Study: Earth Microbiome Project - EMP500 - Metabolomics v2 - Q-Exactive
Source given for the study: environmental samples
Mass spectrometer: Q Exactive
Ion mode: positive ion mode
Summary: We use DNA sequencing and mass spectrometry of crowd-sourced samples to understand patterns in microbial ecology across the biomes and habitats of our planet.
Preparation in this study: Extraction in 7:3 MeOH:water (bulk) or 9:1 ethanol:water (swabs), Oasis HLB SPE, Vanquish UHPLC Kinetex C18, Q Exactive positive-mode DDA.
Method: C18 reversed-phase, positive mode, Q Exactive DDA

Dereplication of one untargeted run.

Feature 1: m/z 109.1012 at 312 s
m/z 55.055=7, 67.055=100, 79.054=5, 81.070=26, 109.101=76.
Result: Composition C8H13+; not identified further. Estimated probability 1.00.

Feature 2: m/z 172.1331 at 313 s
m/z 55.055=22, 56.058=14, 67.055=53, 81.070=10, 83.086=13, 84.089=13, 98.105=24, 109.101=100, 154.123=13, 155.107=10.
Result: Fragments: 109.101 C8H13+, 67.055 C5H7+. Composition C9H18NO2+; not identified further. Estimated probability 1.00.

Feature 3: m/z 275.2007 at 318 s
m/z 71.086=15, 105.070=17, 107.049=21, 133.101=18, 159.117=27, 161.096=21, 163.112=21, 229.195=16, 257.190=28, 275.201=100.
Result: Assigned ions: 257.190 C18H25O+, 159.117 C12H15+. Composition C18H27O2+; not identified further. Estimated probability 1.00.

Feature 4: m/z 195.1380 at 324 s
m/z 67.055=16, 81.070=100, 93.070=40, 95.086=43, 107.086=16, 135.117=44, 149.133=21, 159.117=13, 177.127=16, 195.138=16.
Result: Assigned ions: 135.117 C10H15+, 95.086 C7H11+, 93.070 C7H9+, 81.070 C6H9+. Composition C12H19O2+; not identified further. Estimated probability 1.00.

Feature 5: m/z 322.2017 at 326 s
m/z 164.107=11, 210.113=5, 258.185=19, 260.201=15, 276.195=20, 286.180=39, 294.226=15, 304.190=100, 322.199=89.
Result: Unknown.

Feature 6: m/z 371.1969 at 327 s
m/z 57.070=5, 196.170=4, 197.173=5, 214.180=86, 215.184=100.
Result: Not annotated.

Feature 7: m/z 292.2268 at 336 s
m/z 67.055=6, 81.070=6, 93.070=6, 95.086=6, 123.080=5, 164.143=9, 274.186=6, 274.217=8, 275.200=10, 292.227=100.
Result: Fragments: 275.200 C18H27O2+, 164.143 C11H18N+. Composition C18H30NO2+; not identified further. Estimated probability 0.96.

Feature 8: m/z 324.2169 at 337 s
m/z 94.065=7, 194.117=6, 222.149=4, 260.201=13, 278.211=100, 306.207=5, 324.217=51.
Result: Peaks explained: 278.211 C17H28NO2+, 260.201 C17H26NO+. C18H30NO4+; most likely C18H29NO4 as [M+H]+. No structure assigned. Class: Carboxylic acids and derivatives. Estimated probability 0.96.

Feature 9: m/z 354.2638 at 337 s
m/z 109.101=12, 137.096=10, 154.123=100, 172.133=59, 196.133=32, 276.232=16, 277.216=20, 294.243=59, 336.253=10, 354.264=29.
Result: Peaks explained: 294.243 C18H32NO2+, 154.123 C9H16NO+. Composition C20H36NO4+; not identified further. Estimated probability 0.98.

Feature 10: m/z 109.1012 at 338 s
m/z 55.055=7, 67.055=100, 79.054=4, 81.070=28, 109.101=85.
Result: Peaks explained: 81.070 C6H9+, 79.054 C6H7+, 67.055 C5H7+, 55.055 C4H7+. Composition C8H13+; not identified further. Estimated probability 1.00.

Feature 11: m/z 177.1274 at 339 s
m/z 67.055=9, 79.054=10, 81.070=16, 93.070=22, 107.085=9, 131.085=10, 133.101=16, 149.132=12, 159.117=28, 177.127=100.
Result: Fragments: 159.117 C12H15+, 93.070 C7H9+. Composition C12H17O+; not identified further. Estimated probability 1.00.

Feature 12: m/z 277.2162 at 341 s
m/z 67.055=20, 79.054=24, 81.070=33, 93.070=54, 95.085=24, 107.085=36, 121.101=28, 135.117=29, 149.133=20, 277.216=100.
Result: Fragment formulas: 107.085 C8H11+, 93.070 C7H9+, 81.070 C6H9+. Composition C18H29O2+; not identified further. Estimated probability 1.00.

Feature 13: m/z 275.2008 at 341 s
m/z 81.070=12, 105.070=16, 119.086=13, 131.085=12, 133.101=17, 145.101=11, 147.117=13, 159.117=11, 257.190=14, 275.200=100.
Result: Fragment formulas: 257.190 C18H25O+, 133.101 C10H13+, 105.070 C8H9+. Composition C18H27O2+; not identified further. Class: Fatty Acyls. Estimated probability 1.00.

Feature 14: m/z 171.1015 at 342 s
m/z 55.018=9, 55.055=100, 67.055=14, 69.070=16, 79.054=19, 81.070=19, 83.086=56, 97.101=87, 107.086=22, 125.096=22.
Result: Fragments: 125.096 C8H13O+, 107.086 C8H11+, 97.101 C7H13+, 83.086 C6H11+, 79.054 C6H7+, 55.055 C4H7+. Composition C9H15O3+; not identified further. Class: Lactones. Estimated probability 1.00.

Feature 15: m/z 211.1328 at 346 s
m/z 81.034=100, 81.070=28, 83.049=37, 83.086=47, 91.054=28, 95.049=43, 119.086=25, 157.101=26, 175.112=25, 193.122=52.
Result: Fragment formulas: 193.122 C12H17O2+, 95.049 C6H7O+, 83.086 C6H11+, 81.034 C5H5O+. Composition C12H19O3+; not identified further. Estimated probability 1.00.

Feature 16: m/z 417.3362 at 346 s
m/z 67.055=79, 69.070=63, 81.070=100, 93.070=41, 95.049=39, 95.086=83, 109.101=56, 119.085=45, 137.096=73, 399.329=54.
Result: No confident match or formula.

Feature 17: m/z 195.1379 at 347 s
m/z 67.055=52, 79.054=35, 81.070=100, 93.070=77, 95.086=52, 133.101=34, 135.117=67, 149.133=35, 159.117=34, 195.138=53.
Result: Main product ions: 93.070 C7H9+, 81.070 C6H9+. Composition C12H19O2+; not identified further. Estimated probability 1.00.

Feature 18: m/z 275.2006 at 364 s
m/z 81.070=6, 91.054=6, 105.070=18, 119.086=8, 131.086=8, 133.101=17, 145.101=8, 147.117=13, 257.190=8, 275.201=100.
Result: Fragments: 147.117 C11H15+, 145.101 C11H13+, 133.101 C10H13+, 105.070 C8H9+. Composition C18H27O2+; not identified further. Class: Fatty Acyls. Estimated probability 1.00.
Structure candidates for C18H28O3 [M+H-H2O]+, most likely first: FA 18:4+1O, CCC=CCC1C(=O)C=CC1CCCCCCCC(=O)O: 0.12; 10-OPDA, CCC=CCC1C=CC(=O)C1CCCCCCCC(=O)O: 0.03; something else: 0.85

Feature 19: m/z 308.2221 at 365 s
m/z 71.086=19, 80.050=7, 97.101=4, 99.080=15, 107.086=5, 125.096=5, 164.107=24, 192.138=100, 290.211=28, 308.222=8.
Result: Assigned ions: 290.211 C18H28NO2+, 192.138 C12H18NO+. C18H30NO3+; most likely C18H29NO3 as [M+H]+. No structure assigned. Estimated probability 0.93.

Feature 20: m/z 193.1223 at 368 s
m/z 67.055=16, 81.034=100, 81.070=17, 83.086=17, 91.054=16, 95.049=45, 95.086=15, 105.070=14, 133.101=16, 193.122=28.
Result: Fragments: 133.101 C10H13+, 95.049 C6H7O+, 91.054 C7H7+, 83.086 C6H11+, 81.070 C6H9+, 81.034 C5H5O+. Composition C12H17O2+; not identified further. Estimated probability 1.00.

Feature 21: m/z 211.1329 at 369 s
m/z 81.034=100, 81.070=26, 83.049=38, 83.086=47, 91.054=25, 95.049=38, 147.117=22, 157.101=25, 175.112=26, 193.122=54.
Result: Fragments: 193.122 C12H17O2+, 83.086 C6H11+, 81.034 C5H5O+. Composition C12H19O3+; not identified further. Estimated probability 1.00.

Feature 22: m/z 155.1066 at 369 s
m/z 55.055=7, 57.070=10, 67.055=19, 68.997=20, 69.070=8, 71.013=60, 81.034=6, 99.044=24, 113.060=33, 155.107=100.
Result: Fragments: 113.060 C6H9O2+, 71.013 C3H3O2+. Composition C9H15O2+; not identified further. Estimated probability 0.99.

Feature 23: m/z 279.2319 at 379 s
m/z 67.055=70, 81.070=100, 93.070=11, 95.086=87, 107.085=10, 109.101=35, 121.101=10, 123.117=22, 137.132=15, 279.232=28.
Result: Assigned ions: 109.101 C8H13+, 95.086 C7H11+, 81.070 C6H9+, 67.055 C5H7+. Composition C18H31O2+; not identified further. Class: Fatty Acyls. Estimated probability 1.00.

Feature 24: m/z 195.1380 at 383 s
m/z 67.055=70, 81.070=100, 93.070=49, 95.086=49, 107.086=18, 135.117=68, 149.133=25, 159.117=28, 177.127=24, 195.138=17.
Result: Fragments: 159.117 C12H15+, 135.117 C10H15+, 95.086 C7H11+, 93.070 C7H9+, 81.070 C6H9+, 67.055 C5H7+. Composition C12H19O2+; not identified further. Estimated probability 1.00.

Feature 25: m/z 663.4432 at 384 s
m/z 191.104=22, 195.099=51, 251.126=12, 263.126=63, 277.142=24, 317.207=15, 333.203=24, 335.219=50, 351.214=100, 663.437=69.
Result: No annotation.

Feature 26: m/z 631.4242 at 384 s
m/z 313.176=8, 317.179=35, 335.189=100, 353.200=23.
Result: Unassigned.

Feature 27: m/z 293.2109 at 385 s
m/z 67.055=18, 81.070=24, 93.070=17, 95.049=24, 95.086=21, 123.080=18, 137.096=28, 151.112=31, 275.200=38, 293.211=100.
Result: Assigned ions: 275.200 C18H27O2+, 151.112 C10H15O+, 137.096 C9H13O+. Composition C18H29O3+; not identified further. Class: Fatty Acyls. Estimated probability 1.00.

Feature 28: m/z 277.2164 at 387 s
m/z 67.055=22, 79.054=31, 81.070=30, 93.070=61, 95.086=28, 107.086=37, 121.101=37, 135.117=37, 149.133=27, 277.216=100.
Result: Assigned ions: 135.117 C10H15+, 107.086 C8H11+, 93.070 C7H9+. Composition C18H29O2+; not identified further. Estimated probability 1.00.

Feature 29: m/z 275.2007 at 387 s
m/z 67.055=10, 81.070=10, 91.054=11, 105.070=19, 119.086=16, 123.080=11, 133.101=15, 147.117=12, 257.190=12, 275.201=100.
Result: Fragments: 133.101 C10H13+, 119.086 C9H11+, 105.070 C8H9+. Composition C18H27O2+; not identified further. Class: Fatty Acyls. Estimated probability 1.00.

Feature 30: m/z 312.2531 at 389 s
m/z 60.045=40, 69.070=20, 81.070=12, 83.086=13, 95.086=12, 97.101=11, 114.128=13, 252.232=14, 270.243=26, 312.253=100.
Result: Assigned ions: 270.243 C16H32NO2+, 252.232 C16H30NO+, 114.128 C7H16N+, 83.086 C6H11+, 69.070 C5H9+, 60.045 C2H6NO+. Composition C18H34NO3+; not identified further. Estimated probability 0.99.

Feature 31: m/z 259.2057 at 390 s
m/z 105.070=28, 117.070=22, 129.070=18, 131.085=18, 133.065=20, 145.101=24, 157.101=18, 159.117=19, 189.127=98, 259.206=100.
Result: Main product ions: 189.127 C13H17O+, 159.117 C12H15+, 145.101 C11H13+, 133.065 C9H9O+, 117.070 C9H9+, 105.070 C8H9+. Composition C18H27O+; not identified further. Estimated probability 1.00.

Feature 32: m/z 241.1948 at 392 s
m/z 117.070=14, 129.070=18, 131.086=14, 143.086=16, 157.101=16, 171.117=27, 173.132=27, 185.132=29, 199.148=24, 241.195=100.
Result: Fragment formulas: 185.132 C14H17+, 173.132 C13H17+, 171.117 C13H15+. Composition C18H25+; not identified further. Estimated probability 0.99.

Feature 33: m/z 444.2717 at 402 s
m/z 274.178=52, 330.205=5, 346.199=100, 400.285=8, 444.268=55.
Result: No confident match or formula.

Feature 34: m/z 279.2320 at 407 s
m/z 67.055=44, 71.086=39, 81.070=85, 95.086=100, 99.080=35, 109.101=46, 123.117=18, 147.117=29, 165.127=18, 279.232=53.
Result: Fragments: 109.101 C8H13+, 95.086 C7H11+, 81.070 C6H9+, 67.055 C5H7+. Composition C18H31O2+; not identified further. Class: Fatty Acyls. Estimated probability 1.00.

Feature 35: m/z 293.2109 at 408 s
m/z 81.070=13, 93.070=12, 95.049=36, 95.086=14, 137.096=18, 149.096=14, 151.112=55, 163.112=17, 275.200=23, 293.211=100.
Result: Composition C18H29O3+; not identified further. Estimated probability 1.00.

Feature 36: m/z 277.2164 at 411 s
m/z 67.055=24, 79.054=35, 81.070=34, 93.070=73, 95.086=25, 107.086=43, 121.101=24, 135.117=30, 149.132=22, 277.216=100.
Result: Fragments: 135.117 C10H15+, 107.086 C8H11+, 95.086 C7H11+, 93.070 C7H9+, 81.070 C6H9+, 79.054 C6H7+. Composition C18H29O2+; not identified further. Estimated probability 1.00.

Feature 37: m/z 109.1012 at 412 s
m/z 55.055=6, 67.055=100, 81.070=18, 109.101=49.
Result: Composition C8H13+; not identified further. Estimated probability 1.00.

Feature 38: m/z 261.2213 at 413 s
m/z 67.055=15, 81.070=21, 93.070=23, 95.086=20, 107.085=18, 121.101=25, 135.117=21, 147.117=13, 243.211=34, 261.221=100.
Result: Main product ions: 243.211 C18H27+, 93.070 C7H9+. Composition C18H29O+; not identified further. Class: Fatty Acyls. Estimated probability 1.00.
